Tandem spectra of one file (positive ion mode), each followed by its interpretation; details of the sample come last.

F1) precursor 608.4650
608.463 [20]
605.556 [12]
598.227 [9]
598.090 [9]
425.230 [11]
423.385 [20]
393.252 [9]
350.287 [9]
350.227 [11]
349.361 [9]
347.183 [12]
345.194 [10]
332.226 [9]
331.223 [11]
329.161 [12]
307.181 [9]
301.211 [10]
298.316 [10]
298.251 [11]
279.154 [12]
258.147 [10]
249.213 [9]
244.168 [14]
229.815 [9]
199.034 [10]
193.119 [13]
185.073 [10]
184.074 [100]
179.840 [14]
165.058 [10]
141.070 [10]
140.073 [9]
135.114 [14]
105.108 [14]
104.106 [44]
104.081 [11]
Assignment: Fragments: 244.168 C16H22NO+, 184.074 C5H15NO4P+, 104.106 C5H14NO+. [M+H]+ of LPC 24:0, C32H66NO7P (rule-based lipid annotation). tR 8.2 min.

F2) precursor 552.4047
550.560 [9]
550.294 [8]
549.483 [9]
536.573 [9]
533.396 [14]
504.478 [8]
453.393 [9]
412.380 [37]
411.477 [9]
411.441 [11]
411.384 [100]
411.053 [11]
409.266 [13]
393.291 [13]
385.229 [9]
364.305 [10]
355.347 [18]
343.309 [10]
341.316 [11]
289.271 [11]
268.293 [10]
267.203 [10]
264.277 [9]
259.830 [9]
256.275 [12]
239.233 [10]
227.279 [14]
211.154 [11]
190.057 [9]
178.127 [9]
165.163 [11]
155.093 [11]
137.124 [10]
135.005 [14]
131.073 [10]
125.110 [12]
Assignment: Main product ions: 412.380 C25H50NO3+, 411.384 C26H51O3+, 165.163 C12H21+. Level 3: LPE 23:0 | C28H58NO7P | [M+H]+. tR 8.5 min.

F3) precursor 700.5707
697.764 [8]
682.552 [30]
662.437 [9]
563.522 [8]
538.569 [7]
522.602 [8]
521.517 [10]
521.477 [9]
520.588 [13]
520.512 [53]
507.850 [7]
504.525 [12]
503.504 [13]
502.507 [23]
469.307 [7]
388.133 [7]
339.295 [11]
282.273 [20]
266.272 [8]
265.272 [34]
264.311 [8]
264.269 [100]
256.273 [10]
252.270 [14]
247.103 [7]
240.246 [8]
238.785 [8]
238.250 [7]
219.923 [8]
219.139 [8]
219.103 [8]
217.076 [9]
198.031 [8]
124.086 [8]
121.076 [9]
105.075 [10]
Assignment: [M+H]+ of HexCer 18:1;O2/16:0, C40H77NO8 (rule-based lipid annotation). Double-bond positions are not determined. tR 10.0 min.

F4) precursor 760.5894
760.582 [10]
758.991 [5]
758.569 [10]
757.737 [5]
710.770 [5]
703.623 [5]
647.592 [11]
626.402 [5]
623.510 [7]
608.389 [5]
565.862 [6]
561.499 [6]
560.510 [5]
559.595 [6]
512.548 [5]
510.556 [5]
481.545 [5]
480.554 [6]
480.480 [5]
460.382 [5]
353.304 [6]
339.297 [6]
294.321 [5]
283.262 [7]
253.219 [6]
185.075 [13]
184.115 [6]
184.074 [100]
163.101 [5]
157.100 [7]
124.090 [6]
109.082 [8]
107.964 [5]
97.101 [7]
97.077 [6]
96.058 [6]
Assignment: Fragment formulas: 283.262 C18H35O2+, 184.074 C5H15NO4P+. Level 3: PC 34:1 | C42H82NO8P | [M+H]+. tR 11.2 min.

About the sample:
Organism listed for the study: Pseudomonas aeruginosa group
MS platform: maXis
Sample metadata: material: sputum culture in artificial CF medium; health: cystic fibrosis; setting: pH 7.5
Data set: WinCF pH Experiments
Keywords: cystic fibrosis
Repository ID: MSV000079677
